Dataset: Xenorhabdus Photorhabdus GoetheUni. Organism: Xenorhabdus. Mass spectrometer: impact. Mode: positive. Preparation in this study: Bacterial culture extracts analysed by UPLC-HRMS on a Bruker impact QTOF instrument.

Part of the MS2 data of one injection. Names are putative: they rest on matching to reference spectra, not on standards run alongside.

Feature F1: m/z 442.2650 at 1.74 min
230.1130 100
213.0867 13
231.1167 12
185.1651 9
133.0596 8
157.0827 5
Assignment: Likely formula C20H35N5O6 ([M+H]+, ion C20H36N5O6+).
Structure candidates for C20H35N5O6 [M+H]+, most likely first: CCC(C)C(N)C(=O)NC(C(=O)N1CCCC1C(=O)NC(CC(N)=O)C(=O)O)C(C)C (in silico): 10% | CC(C)CC(N)C(=O)NC(C(=O)N1CCCC1C(=O)NC(CC(N)=O)C(=O)O)C(C)C (in silico): 7% | something else: 83%
Fragment ions: 185.1651 C10H21N2O+ | 133.0596 C4H9N2O3+

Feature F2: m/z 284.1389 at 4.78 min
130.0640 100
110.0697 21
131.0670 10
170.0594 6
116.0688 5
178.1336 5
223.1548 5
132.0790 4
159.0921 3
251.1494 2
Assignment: [M+H]+ of cyclo(L-Trp-L-Pro) (C16H17N3O2); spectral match. C1CCN2C(=O)C(Cc3c[nH]c4ccccc34)NC(=O)C12. (Carboxylic acids and derivatives).
Fragment ions: 170.0594 C11H8NO+ | 132.0790 C9H10N+ (piece *Cc1c[nH]c2ccccc12) | 130.0640 C9H8N+ indolylmethyl (quinolinium)

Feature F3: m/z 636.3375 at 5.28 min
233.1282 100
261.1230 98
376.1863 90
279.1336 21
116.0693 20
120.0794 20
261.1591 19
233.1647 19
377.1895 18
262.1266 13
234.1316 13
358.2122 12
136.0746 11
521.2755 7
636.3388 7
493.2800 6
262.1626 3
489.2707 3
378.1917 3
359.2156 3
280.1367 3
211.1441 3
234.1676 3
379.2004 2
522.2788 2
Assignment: Likely formula C34H45N5O7 ([M+H]+, ion C34H46N5O7+).
Structure candidates for C34H45N5O7 [M+H]+, most likely first: CCC(C)C(NC(=O)C(N)Cc1ccccc1)C(=O)N1CCCC1C(=O)NC(Cc1ccc(O)cc1)C(=O)N1CCCC1C(=O)O (in silico): 7% | CC(C)CC(NC(=O)C(N)Cc1ccccc1)C(=O)N1CCCC1C(=O)NC(Cc1ccc(O)cc1)C(=O)N1CCCC1C(=O)O (in silico): 5% | something else: 88%
Fragment ions: 636.3388 C34H46N5O7+ precursor | 521.2755 C29H37N4O5+ | 233.1647 C14H21N2O+ | 136.0746 C8H10NO+ | 120.0794 C8H10N+ | 116.0693 C5H10NO2+

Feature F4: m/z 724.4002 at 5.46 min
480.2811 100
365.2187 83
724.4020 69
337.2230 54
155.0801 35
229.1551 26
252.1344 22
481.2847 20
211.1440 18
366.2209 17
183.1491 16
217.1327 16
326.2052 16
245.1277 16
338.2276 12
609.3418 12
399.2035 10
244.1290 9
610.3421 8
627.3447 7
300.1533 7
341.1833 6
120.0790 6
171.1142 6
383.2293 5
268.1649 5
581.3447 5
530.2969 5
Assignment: Likely formula C37H53N7O8 ([M+H]+, ion C37H54N7O8+). Likely class: Polypeptides.
Structure candidates for C37H53N7O8 [M+H]+, most likely first: CCC(C)C(NC(=O)C1CCCN1C(=O)CNC(=O)C1CCCN1C(=O)C(Cc1ccccc1)NC(=O)C1CCCN1)C(=O)N1CCCC1C(=O)O (in silico): 15% | CC(C)CC(NC(=O)C1CCCN1C(=O)CNC(=O)C1CCCN1C(=O)C(Cc1ccccc1)NC(=O)C1CCCN1)C(=O)N1CCCC1C(=O)O (in silico): 3% | something else: 82%
Fragment ions: 724.4020 C37H54N7O8+ precursor | 627.3447 C32H47N6O7+ (loss of C5H7NO) | 217.1327 C13H17N2O+ | 183.1491 C10H19N2O+ | 171.1142 C13H15+ | 155.0801 C7H11N2O2+ | 120.0790 C8H10N+

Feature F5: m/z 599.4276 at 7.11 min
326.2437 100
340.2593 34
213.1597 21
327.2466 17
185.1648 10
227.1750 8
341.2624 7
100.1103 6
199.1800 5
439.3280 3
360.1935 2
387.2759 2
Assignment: Likely formula C33H54N6O4 ([M+H]+, ion C33H55N6O4+). Likely class: Carboxylic acids and derivatives.
Structure candidates for C33H54N6O4 [M+H]+, most likely first: Rhabdopeptide I, CNC(C(=O)NC(C(=O)N(C)C(C(=O)N(C)C(C(=O)NCCc1c[nH]c2ccccc12)C(C)C)C(C)C)C(C)C)C(C)C: 53% | CC(C)C(N)C(=O)N(C)C(C(=O)N(C)C(C(=O)N(C)C(C(=O)NCCc1c[nH]c2ccccc12)C(C)C)C(C)C)C(C)C (in silico): 3% | something else: 44%
Fragment ions: 199.1800 C11H23N2O+ | 185.1648 C10H21N2O+ | 100.1103 C6H14N+

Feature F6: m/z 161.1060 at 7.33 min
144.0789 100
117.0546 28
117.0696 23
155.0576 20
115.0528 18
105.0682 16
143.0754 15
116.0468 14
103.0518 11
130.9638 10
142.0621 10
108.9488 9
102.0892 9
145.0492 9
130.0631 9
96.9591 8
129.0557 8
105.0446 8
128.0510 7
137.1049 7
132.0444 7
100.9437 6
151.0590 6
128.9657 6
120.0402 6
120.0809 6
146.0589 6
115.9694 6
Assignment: Likely formula C10H12N2 ([M+H]+, ion C10H13N2+). Likely class: Indoles and derivatives.
Structure candidates for C10H12N2 [M+H]+, most likely first: Anatabine, C1=CCC(c2cccnc2)NC1: 7% | Tryptamine, NCCc1c[nH]c2ccccc12: 3% | something else: 90%
Fragment ions: 144.0789 C10H10N+ (loss of NH3) | 130.0631 C9H8N+ (loss of CH5N) | 120.0809 C8H10N+ (loss of C2H3N) | 117.0696 C9H9+ (loss of CH4N2) | 116.0468 C8H6N+ (loss of C2H7N) | 115.0528 C9H7+ (loss of CH6N2) | 105.0682 C8H9+ (loss of C2H4N2) | 105.0446 C6H5N2+ (loss of C4H8) | 103.0518 C8H7+ (loss of C2H6N2)

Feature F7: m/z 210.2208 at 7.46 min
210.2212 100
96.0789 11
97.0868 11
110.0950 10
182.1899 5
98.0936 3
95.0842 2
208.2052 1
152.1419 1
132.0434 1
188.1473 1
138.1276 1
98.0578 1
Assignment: Likely formula C14H27N ([M+H]+, ion C14H28N+).
Structure candidates for C14H27N [M+H]+, most likely first: Koreenceine B, CCCCCCCCCC1=NCCCC1: 40% | 5-decyl-3,4-dihydro-2H-pyrrole, CCCCCCCCCCC1=NCCC1: 3% | something else: 57%
Fragment ions: 210.2212 C14H28N+ precursor | 182.1899 C12H24N+ (loss of C2H4) | 152.1419 C10H18N+ (loss of C4H10) | 138.1276 C9H16N+ (loss of C5H12) | 110.0950 C7H12N+ | 96.0789 C6H10N+ | 95.0842 C7H11+

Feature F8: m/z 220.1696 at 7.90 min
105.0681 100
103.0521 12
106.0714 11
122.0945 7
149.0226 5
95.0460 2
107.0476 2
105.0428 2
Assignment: The ion is C14H22NO+.
Fragment ions: 122.0945 C8H12N+ (loss of C6H10O) | 105.0681 C8H9+ | 103.0521 C8H7+

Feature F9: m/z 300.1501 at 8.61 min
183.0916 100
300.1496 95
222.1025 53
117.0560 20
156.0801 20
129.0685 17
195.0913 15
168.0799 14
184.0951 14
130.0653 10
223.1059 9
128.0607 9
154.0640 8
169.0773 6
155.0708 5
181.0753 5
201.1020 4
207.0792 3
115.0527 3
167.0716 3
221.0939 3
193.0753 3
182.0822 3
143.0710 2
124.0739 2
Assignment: Likely formula C20H17N3 ([M+H]+, ion C20H18N3+). Likely class: Indoles and derivatives.
Structure candidates for C20H17N3 [M+H]+, most likely first: c1ccc(Cc2cnc(Cc3c[nH]c4ccccc34)cn2)cc1 (in silico): 22% | something else: 78%
Fragment ions: 300.1496 C20H18N3+ precursor | 222.1025 C14H12N3+ (loss of C6H6) | 195.0913 C13H11N2+ | 183.0916 C12H11N2+ | 181.0753 C12H9N2+ | 168.0799 C12H10N+ | 156.0801 C11H10N+ | 154.0640 C11H8N+ | 130.0653 C9H8N+ | 129.0685 C10H9+

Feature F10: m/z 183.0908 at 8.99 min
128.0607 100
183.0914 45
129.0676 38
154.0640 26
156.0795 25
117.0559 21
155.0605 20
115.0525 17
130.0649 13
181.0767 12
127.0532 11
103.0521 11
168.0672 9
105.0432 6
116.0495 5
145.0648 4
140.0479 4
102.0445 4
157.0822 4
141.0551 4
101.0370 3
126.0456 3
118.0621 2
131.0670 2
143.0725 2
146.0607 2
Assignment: Likely formula C12H10N2 ([M+H]+, ion C12H11N2+).
Fragment ions: 183.0914 C12H11N2+ precursor | 156.0795 C11H10N+ (loss of HCN) | 155.0605 C10H7N2+ (loss of C2H4) | 154.0640 C11H8N+ (loss of CH3N) | 140.0479 C10H6N+ (loss of C2H5N) | 130.0649 C9H8N+ (loss of C3H3N) | 129.0676 C10H9+ (loss of C2H2N2) | 127.0532 C10H7+ (loss of C2H4N2) | 116.0495 C8H6N+ (loss of C4H5N) | 115.0525 C9H7+ (loss of C3H4N2) | 105.0432 C6H5N2+ (loss of C6H6) | 103.0521 C8H7+ (loss of C4H4N2)

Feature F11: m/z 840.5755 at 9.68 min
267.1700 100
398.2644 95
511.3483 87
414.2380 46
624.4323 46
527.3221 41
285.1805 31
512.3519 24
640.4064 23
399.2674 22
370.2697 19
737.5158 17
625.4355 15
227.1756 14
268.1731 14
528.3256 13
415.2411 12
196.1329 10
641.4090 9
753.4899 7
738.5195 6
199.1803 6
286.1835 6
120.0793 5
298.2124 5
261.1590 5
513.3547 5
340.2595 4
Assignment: Likely formula C42H77N7O10 ([M+H]+, ion C42H78N7O10+).
Fragment ions: 753.4899 C39H69N4O10+ (loss of C3H9N3) | 199.1803 C11H23N2O+ | 196.1329 C11H18NO2+ | 120.0793 C8H10N+

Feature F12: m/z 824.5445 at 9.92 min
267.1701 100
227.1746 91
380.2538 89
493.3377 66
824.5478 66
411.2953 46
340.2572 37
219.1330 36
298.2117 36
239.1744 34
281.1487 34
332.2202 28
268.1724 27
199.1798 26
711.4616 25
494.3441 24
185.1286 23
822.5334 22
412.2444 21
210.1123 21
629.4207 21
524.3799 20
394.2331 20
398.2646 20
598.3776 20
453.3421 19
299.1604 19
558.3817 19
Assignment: Level 3: related to the [M+H]+ ion of taxlllaid A, CC(C)CCCC(=O)NC1C(=O)NC(C)C(=O)NC(CC(C)C)C(=O)NC(CC(C)C)C(=O)NC(CC(C)C)C(=O)NC(CC(C)C)C(O)=NC(C)C(=O)OC1C, with +O (+15.9949 Da). That gives C41H73N7O10 ([M+H]+). Suggests an extra oxygen (hydroxylated or oxidized form). The formula is firmer than the structure.
Fragment ions: 824.5478 C41H74N7O10+ precursor | 227.1746 C12H23N2O2+ | 199.1798 C11H23N2O+

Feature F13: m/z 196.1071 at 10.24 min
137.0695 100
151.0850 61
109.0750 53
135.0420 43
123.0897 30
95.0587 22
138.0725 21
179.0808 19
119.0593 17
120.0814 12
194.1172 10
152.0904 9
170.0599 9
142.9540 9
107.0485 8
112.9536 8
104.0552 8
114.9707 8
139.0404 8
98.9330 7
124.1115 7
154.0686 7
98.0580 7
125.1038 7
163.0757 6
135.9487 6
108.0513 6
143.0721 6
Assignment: The ion is C9H14N3O2+.
Fragment ions: 179.0808 C9H11N2O2+ (loss of NH3) | 151.0850 C8H11N2O+ (loss of CH3NO) | 137.0695 C7H9N2O+ (loss of C2H5NO) | 135.0420 C8H7O2+ (loss of CH7N3) | 124.1115 C8H14N+ (loss of CN2O2) | 123.0897 C7H11N2+ (loss of C2H3NO2) | 120.0814 C8H10N+ (loss of CH4N2O2) | 119.0593 C7H7N2+ (loss of C2H7NO2) | 109.0750 C6H9N2+ (loss of C3H5NO2) | 107.0485 C7H7O+ (loss of C2H7N3O) | 98.0580 C5H8NO+ (loss of C4H6N2O) | 95.0587 C5H7N2+

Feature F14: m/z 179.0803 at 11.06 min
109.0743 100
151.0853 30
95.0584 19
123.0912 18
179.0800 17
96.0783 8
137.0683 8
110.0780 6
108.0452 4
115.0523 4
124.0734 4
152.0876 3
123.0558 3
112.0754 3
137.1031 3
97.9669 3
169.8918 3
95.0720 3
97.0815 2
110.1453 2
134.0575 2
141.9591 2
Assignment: The ion is C9H11N2O2+.
Fragment ions: 179.0800 C9H11N2O2+ precursor | 151.0853 C8H11N2O+ (loss of CO) | 137.0683 C7H9N2O+ (loss of C2H2O) | 123.0912 C7H11N2+ (loss of C2O2) | 109.0743 C6H9N2+ (loss of C3H2O2) | 96.0783 C6H10N+ (loss of C3HNO2) | 95.0584 C5H7N2+ (loss of C4H4O2)

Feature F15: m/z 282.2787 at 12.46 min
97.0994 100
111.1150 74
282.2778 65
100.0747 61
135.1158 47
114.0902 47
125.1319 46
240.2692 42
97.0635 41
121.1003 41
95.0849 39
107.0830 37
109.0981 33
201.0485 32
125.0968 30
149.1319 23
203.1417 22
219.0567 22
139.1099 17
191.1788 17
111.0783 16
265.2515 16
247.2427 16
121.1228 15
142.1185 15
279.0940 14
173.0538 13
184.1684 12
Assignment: The ion is C18H36NO+.
Fragment ions: 282.2778 C18H36NO+ precursor | 265.2515 C18H33O+ (loss of NH3) | 184.1684 C11H22NO+ (loss of C7H14) | 149.1319 C11H17+ | 139.1099 C9H15O+ | 135.1158 C10H15+ | 125.1319 C9H17+ | 121.1003 C9H13+ | 114.0902 C6H12NO+ | 111.1150 C8H15+ | 111.0783 C7H11O+ | 107.0830 C8H11+ | 100.0747 C5H10NO+ | 97.0994 C7H13+ | 97.0635 C6H9O+ | 95.0849 C7H11+
